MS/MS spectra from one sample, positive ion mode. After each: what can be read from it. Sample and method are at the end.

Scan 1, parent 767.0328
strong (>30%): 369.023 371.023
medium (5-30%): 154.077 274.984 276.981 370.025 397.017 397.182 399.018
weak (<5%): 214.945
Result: Not annotated. RT = 3.9 min

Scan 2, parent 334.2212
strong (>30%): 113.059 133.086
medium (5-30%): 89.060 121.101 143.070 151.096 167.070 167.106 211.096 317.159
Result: C16H32NO6+; most likely C16H28O6 as [M+NH4]+. No structure assigned. RT = 3.2 min.
Peaks:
  167.106 = C10H15O2+
  167.070 = C9H11O3+
  151.096 = C6H15O4+
  143.070 = C7H11O3+
  133.086 = C6H13O3+
  121.101 = C9H13+
  113.059 = C6H9O2+
  89.060 = C4H9O2+

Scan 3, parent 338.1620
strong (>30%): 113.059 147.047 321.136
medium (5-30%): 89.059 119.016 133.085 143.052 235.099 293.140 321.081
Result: Composition C14H28NO6S+; not identified further. RT = 3.6 min.
Peaks:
  321.136 = C14H25O6S+ (NH3 lost)
  293.140 = C13H25O5S+ (CH3NO lost)
  235.099 = C10H19O4S+
  147.047 = C6H11O2S+
  143.052 = C7H11OS+
  133.085 = C6H13O3+
  119.016 = C4H7O2S+
  113.059 = C6H9O2+
  89.059 = C4H9O2+

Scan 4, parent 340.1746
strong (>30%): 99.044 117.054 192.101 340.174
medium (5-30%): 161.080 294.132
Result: Composition C17H26NO6+; not identified further. RT = 3.4 min.
Peaks:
  340.174 = precursor
  294.132 = C15H20NO5+ (C2H6O lost)
  192.101 = C11H14NO2+
  161.080 = C7H13O4+
  117.054 = C5H9O3+
  99.044 = C5H7O2+

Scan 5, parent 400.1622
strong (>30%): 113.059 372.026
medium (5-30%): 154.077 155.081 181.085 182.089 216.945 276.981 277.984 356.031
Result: Not annotated. RT = 3.8 min

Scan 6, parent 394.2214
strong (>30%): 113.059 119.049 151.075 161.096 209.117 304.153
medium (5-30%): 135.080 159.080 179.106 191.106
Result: Composition C21H32NO6+; not identified further. RT = 3.5 min.
Peaks:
  304.153 = C17H22NO4+ (C4H10O2 lost)
  209.117 = C12H17O3+
  191.106 = C12H15O2+
  179.106 = C11H15O2+
  161.096 = C11H13O+
  159.080 = C11H11O+
  151.075 = C9H11O2+
  135.080 = C9H11O+
  119.049 = C8H7O+
  113.059 = C6H9O2+

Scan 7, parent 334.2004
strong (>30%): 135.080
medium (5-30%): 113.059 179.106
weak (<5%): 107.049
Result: Composition C19H28NO4+; not identified further. Class: Benzene and substituted derivatives. RT = 3.7 min.
Peaks:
  179.106 = C11H15O2+
  135.080 = C9H11O+
  113.059 = C6H9O2+
  107.049 = C7H7O+

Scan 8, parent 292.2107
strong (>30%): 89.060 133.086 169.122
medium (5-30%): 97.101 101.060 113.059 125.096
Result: Ion formula probably C14H30NO5+. RT = 3.6 min.
Peaks:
  133.086 = C6H13O3+
  125.096 = C8H13O+
  113.059 = C6H9O2+
  101.060 = C5H9O2+
  97.101 = C7H13+
  89.060 = C4H9O2+

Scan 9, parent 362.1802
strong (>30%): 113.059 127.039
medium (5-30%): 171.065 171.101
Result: C16H28NO8+; most likely C16H24O8 as [M+NH4]+. No structure assigned. RT = 3.8 min.
Peaks:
  171.101 = C9H15O3+
  171.065 = C8H11O4+
  127.039 = C6H7O3+
  113.059 = C6H9O2+

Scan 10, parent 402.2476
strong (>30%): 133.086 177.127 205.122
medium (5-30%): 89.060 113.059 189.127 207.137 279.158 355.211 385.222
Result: Ion formula probably C20H36NO7+. RT = 3.6 min.
Peaks:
  385.222 = C20H33O7+ (NH3 lost)
  355.211 = C19H31O6+ (CH5NO lost)
  207.137 = C13H19O2+
  205.122 = C13H17O2+
  189.127 = C13H17O+
  177.127 = C12H17O+
  133.086 = C6H13O3+
  113.059 = C6H9O2+
  89.060 = C4H9O2+

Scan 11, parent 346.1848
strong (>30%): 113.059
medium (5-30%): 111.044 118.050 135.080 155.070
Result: Composition C16H28NO7+; not identified further. RT = 3.5 min.
Peaks:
  155.070 = C8H11O3+
  135.080 = C9H11O+
  113.059 = C6H9O2+
  111.044 = C6H7O2+

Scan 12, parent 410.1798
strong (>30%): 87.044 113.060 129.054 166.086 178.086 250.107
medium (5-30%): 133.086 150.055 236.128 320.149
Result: C20H28NO8+; most likely C20H27NO8 as [M+H]+. No structure assigned. RT = 3.1 min.
Peaks:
  320.149 = C17H22NO5+ (C3H6O3 lost)
  250.107 = C13H16NO4+
  236.128 = C13H18NO3+
  178.086 = C10H12NO2+
  166.086 = C9H12NO2+
  150.055 = C8H8NO2+
  133.086 = C6H13O3+
  129.054 = C6H9O3+
  113.060 = C6H9O2+
  87.044 = C4H7O2+

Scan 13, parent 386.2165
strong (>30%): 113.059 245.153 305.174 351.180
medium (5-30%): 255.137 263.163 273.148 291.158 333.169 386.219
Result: C19H32NO7+; most likely C19H28O7 as [M+NH4]+. No structure assigned. RT = 3.4 min.
Peaks:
  386.219 = precursor
  351.180 = C19H27O6+ (H2O + NH3 lost)
  333.169 = C19H25O5+ (2 H2O + NH3 lost)
  305.174 = C18H25O4+ (CH7NO3 lost)
  291.158 = C17H23O4+ (C2H9NO3 lost)
  273.148 = C17H21O3+
  263.163 = C16H23O3+
  255.137 = C17H19O2+
  245.153 = C16H21O2+
  113.059 = C6H9O2+

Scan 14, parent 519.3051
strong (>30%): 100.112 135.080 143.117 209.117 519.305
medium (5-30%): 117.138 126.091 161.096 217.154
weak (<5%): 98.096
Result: Composition C28H43N2O7+; not identified further. RT = 3.0 min.
Peaks:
  519.305 = precursor
  217.154 = C10H21N2O3+
  209.117 = C12H17O3+
  161.096 = C11H13O+
  143.117 = C7H15N2O+
  135.080 = C9H11O+
  126.091 = C7H12NO+
  117.138 = C6H17N2+
  100.112 = C6H14N+
  98.096 = C6H12N+

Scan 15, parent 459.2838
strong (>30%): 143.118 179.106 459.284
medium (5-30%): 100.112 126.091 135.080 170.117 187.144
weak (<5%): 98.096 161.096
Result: C26H39N2O5+; most likely C26H38N2O5 as [M+H]+. No structure assigned. RT = 3.5 min.
Peaks:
  459.284 = precursor
  187.144 = C9H19N2O2+
  179.106 = C11H15O2+
  170.117 = C9H16NO2+
  161.096 = C11H13O+
  143.118 = C7H15N2O+
  135.080 = C9H11O+
  126.091 = C7H12NO+
  100.112 = C6H14N+
  98.096 = C6H12N+
Ranked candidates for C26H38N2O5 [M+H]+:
  CC(C)(c1ccc(OCCO)cc1)c1ccc(OCCOC(=O)NCCCCCCN)cc1 (in silico) 0.20
  not listed 0.80

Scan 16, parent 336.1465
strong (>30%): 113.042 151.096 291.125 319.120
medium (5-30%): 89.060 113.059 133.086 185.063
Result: Ion formula probably C14H26NO6S+. RT = 3.4 min.
Peaks:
  319.120 = C14H23O6S+ (NH3 lost)
  291.125 = C13H23O5S+ (CH3NO lost)
  185.063 = C9H13O2S+
  151.096 = C6H15O4+
  133.086 = C6H13O3+
  113.059 = C6H9O2+
  113.042 = C6H9S+
  89.060 = C4H9O2+

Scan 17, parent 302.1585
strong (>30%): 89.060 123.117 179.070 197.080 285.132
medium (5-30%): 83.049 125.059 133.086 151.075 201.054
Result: C14H24NO6+; most likely C14H20O6 as [M+NH4]+. No structure assigned. RT = 3.4 min.
Peaks:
  285.132 = C14H21O6+ (NH3 lost)
  197.080 = C10H13O4+
  151.075 = C9H11O2+
  133.086 = C6H13O3+
  125.059 = C7H9O2+
  123.117 = C9H15+
  89.060 = C4H9O2+
  83.049 = C5H7O+

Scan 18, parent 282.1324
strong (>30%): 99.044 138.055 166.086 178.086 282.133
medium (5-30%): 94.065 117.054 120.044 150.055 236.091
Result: C14H20NO5+; most likely C14H19NO5 as [M+H]+. No structure assigned. Class: Benzene and substituted derivatives. RT = 3.1 min.
Peaks:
  282.133 = precursor
  236.091 = C12H14NO4+ (C2H6O lost)
  178.086 = C10H12NO2+
  166.086 = C9H12NO2+
  150.055 = C8H8NO2+
  138.055 = C7H8NO2+
  120.044 = C7H6NO+
  117.054 = C5H9O3+
  99.044 = C5H7O2+
  94.065 = C6H8N+

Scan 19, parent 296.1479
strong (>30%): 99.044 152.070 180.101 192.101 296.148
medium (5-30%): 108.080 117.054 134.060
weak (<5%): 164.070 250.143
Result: Ion formula probably C15H22NO5+. RT = 3.5 min.
Peaks:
  296.148 = precursor
  250.143 = C14H20NO3+ (CH2O2 lost)
  192.101 = C11H14NO2+
  180.101 = C10H14NO2+
  164.070 = C9H10NO2+
  152.070 = C8H10NO2+
  134.060 = C8H8NO+
  117.054 = C5H9O3+
  108.080 = C7H10N+
  99.044 = C5H7O2+

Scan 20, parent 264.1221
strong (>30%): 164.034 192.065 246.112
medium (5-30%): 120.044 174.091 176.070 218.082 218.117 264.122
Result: C14H18NO4+; most likely C14H17NO4 as [M+H]+. No structure assigned. RT = 3.1 min.
Peaks:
  264.122 = precursor
  246.112 = C14H16NO3+ (H2O lost)
  218.117 = C13H16NO2+ (CH2O2 lost)
  218.082 = C12H12NO3+ (C2H6O lost)
  192.065 = C10H10NO3+ (C4H8O lost)
  176.070 = C10H10NO2+ (C4H8O2 lost)
  174.091 = C11H12NO+ (C3H6O3 lost)
  164.034 = C8H6NO3+
  120.044 = C7H6NO+

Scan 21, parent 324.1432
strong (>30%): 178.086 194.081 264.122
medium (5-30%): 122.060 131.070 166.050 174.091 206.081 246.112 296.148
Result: Composition C16H22NO6+; not identified further. RT = 3.3 min.
Peaks:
  296.148 = C15H22NO5+ (CO lost)
  264.122 = C14H18NO4+ (C2H4O2 lost)
  246.112 = C14H16NO3+ (C2H6O3 lost)
  206.081 = C11H12NO3+
  194.081 = C10H12NO3+
  178.086 = C10H12NO2+
  174.091 = C11H12NO+
  166.050 = C8H8NO3+
  131.070 = C6H11O3+
  122.060 = C7H8NO+

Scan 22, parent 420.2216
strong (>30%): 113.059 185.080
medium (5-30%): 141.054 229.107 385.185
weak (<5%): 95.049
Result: C19H34NO9+; most likely C19H30O9 as [M+NH4]+. No structure assigned. RT = 3.6 min.
Peaks:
  385.185 = C19H29O8+ (H2O + NH3 lost)
  229.107 = C11H17O5+
  185.080 = C9H13O4+
  141.054 = C7H9O3+
  113.059 = C6H9O2+
  95.049 = C6H7O+

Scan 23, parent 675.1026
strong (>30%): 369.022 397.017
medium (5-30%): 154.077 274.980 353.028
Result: Not annotated. RT = 3.8 min

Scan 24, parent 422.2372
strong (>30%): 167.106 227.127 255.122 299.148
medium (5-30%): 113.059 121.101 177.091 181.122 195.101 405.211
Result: C19H36NO9+; most likely C19H32O9 as [M+NH4]+. No structure assigned. RT = 3.2 min.
Peaks:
  405.211 = C19H33O9+ (NH3 lost)
  227.127 = C12H19O4+
  195.101 = C11H15O3+
  181.122 = C11H17O2+
  177.091 = C11H13O2+
  167.106 = C10H15O2+
  121.101 = C9H13+
  113.059 = C6H9O2+

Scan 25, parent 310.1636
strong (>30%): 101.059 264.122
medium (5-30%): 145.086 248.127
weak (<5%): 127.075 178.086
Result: Composition C16H24NO5+; not identified further. RT = 3.7 min.
Peaks:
  264.122 = C14H18NO4+ (C2H6O lost)
  248.127 = C14H18NO3+ (C2H6O2 lost)
  178.086 = C10H12NO2+
  145.086 = C7H13O3+
  127.075 = C7H11O2+
  101.059 = C5H9O2+

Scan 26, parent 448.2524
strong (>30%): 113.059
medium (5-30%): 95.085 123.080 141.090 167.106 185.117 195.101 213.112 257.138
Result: C21H38NO9+; most likely C21H34O9 as [M+NH4]+. No structure assigned. RT = 4.0 min.
Peaks:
  257.138 = C13H21O5+
  213.112 = C11H17O4+
  195.101 = C11H15O3+
  185.117 = C10H17O3+
  167.106 = C10H15O2+
  141.090 = C8H13O2+
  123.080 = C8H11O+
  113.059 = C6H9O2+
  95.085 = C7H11+

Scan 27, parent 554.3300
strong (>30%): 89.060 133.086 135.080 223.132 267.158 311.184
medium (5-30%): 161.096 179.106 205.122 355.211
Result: C29H48NO9+; most likely C29H44O9 as [M+NH4]+. No structure assigned. Class: Benzene and substituted derivatives. RT = 3.9 min.
Peaks:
  355.211 = C19H31O6+
  311.184 = C17H27O5+
  267.158 = C15H23O4+
  223.132 = C13H19O3+
  205.122 = C13H17O2+
  179.106 = C11H15O2+
  161.096 = C11H13O+
  135.080 = C9H11O+
  133.086 = C6H13O3+
  89.060 = C4H9O2+
Ranked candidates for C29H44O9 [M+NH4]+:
  CC(C)(c1ccc(OCCOCCOCCO)cc1)c1ccc(OCCOCCOCCOCCO)cc1 (in silico) 0.16
  CC(C)(c1ccc(OCCOCCOCCO)cc1)c1ccc(OCCOCCOCCO)c(CCO)c1 0.06
  not listed 0.78

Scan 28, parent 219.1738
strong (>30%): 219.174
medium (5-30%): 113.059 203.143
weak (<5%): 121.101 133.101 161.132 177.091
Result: Composition C15H23O+; not identified further. RT = 3.2 min.
Peaks:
  219.174 = precursor
  203.143 = C14H19O+ (CH4 lost)
  161.132 = C12H17+ (C3H6O lost)
  133.101 = C10H13+ (C5H10O lost)
  121.101 = C9H13+ (C6H10O lost)
Ranked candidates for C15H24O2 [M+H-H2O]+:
  3,5-Di-tert-butyl-4-hydroxybenzyl alcohol, CC(C)(C)c1cc(CO)cc(C(C)(C)C)c1O 0.30
  not listed 0.70

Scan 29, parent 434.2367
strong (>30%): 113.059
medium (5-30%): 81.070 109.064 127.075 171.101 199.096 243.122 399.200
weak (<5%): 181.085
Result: C20H36NO9+; most likely C20H32O9 as [M+NH4]+. No structure assigned. RT = 3.8 min.
Peaks:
  399.200 = C20H31O8+ (H2O + NH3 lost)
  243.122 = C12H19O5+
  199.096 = C10H15O4+
  181.085 = C10H13O3+
  171.101 = C9H15O3+
  127.075 = C7H11O2+
  113.059 = C6H9O2+
  109.064 = C7H9O+
  81.070 = C6H9+

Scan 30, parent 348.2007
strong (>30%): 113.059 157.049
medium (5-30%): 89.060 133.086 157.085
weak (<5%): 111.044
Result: C16H30NO7+; most likely C16H26O7 as [M+NH4]+. No structure assigned. RT = 3.4 min.
Peaks:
  157.085 = C8H13O3+
  157.049 = C7H9O4+
  133.086 = C6H13O3+
  113.059 = C6H9O2+
  111.044 = C6H7O2+
  89.060 = C4H9O2+

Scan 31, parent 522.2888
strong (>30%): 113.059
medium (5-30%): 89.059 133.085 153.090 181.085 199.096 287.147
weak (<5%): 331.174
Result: C24H44NO11+; most likely C24H40O11 as [M+NH4]+. No structure assigned. Class: Carboxylic acids and derivatives. RT = 3.9 min.
Peaks:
  331.174 = C16H27O7+
  287.147 = C14H23O6+
  199.096 = C10H15O4+
  181.085 = C10H13O3+
  153.090 = C9H13O2+
  133.085 = C6H13O3+
  113.059 = C6H9O2+
  89.059 = C4H9O2+

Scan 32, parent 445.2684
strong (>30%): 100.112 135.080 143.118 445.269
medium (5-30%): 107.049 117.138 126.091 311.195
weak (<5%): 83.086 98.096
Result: C25H37N2O5+; most likely C25H36N2O5 as [M+H]+. No structure assigned. RT = 3.2 min.
Peaks:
  445.269 = precursor
  311.195 = C16H27N2O4+
  143.118 = C7H15N2O+
  135.080 = C9H11O+
  126.091 = C7H12NO+
  117.138 = C6H17N2+
  107.049 = C7H7O+
  100.112 = C6H14N+
  98.096 = C6H12N+
  83.086 = C6H11+
Ranked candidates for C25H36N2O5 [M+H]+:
  CC(C)(c1ccc(O)cc1)c1ccc(OCC(O)COC(=O)NCCCCCCN)cc1 (in silico) 0.21
  not listed 0.79

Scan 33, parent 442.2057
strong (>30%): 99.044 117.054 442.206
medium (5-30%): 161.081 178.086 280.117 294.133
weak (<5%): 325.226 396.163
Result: Ion formula probably C21H32NO9+. RT = 3.1 min.
Peaks:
  442.206 = precursor
  396.163 = C19H26NO8+ (C2H6O lost)
  294.133 = C15H20NO5+
  280.117 = C14H18NO5+
  178.086 = C10H12NO2+
  161.081 = C7H13O4+
  117.054 = C5H9O3+
  99.044 = C5H7O2+

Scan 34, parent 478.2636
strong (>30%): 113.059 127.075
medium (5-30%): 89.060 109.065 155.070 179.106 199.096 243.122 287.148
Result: Formula only (level 4): C22H36O10, [M+NH4]+. RT = 3.9 min.
Peaks:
  287.148 = C14H23O6+
  243.122 = C12H19O5+
  199.096 = C10H15O4+
  179.106 = C11H15O2+
  155.070 = C8H11O3+
  127.075 = C7H11O2+
  113.059 = C6H9O2+
  109.065 = C7H9O+
  89.060 = C4H9O2+

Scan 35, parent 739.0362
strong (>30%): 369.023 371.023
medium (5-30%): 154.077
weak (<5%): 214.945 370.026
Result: Unknown. RT = 3.9 min

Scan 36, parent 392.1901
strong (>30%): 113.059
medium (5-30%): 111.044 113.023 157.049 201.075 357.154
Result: C17H30NO9+; most likely C17H26O9 as [M+NH4]+. No structure assigned. Class: Carboxylic acids and derivatives. RT = 3.1 min.
Peaks:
  357.154 = C17H25O8+ (H2O + NH3 lost)
  201.075 = C9H13O5+
  157.049 = C7H9O4+
  113.059 = C6H9O2+
  113.023 = C5H5O3+
  111.044 = C6H7O2+

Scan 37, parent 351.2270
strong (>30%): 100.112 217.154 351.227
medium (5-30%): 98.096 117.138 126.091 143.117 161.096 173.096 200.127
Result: C19H31N2O4+; most likely C19H30N2O4 as [M+H]+. No structure assigned. RT = 3.1 min.
Peaks:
  351.227 = precursor
  217.154 = C10H21N2O3+
  200.127 = C10H18NO3+
  173.096 = C12H13O+
  161.096 = C11H13O+
  143.117 = C7H15N2O+
  126.091 = C7H12NO+
  117.138 = C6H17N2+
  100.112 = C6H14N+
  98.096 = C6H12N+

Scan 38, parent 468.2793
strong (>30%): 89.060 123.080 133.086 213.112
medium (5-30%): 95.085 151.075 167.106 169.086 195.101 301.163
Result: C21H42NO10+; most likely C21H38O10 as [M+NH4]+. No structure assigned. RT = 3.0 min.
Peaks:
  213.112 = C11H17O4+
  195.101 = C11H15O3+
  169.086 = C9H13O3+
  167.106 = C10H15O2+
  151.075 = C9H11O2+
  133.086 = C6H13O3+
  123.080 = C8H11O+
  95.085 = C7H11+
  89.060 = C4H9O2+

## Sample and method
Species: Homo sapiens
Mass spectrometer: Q Exactive
Preparation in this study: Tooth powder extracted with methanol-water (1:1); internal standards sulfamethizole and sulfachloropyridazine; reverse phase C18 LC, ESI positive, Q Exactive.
Extract: methanol-water (1:1)
Method: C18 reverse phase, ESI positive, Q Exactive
Clinical group: no disease reported
Material: tooth powder
Title: phase2 1000 teeth
Tags: Teeth, Stains
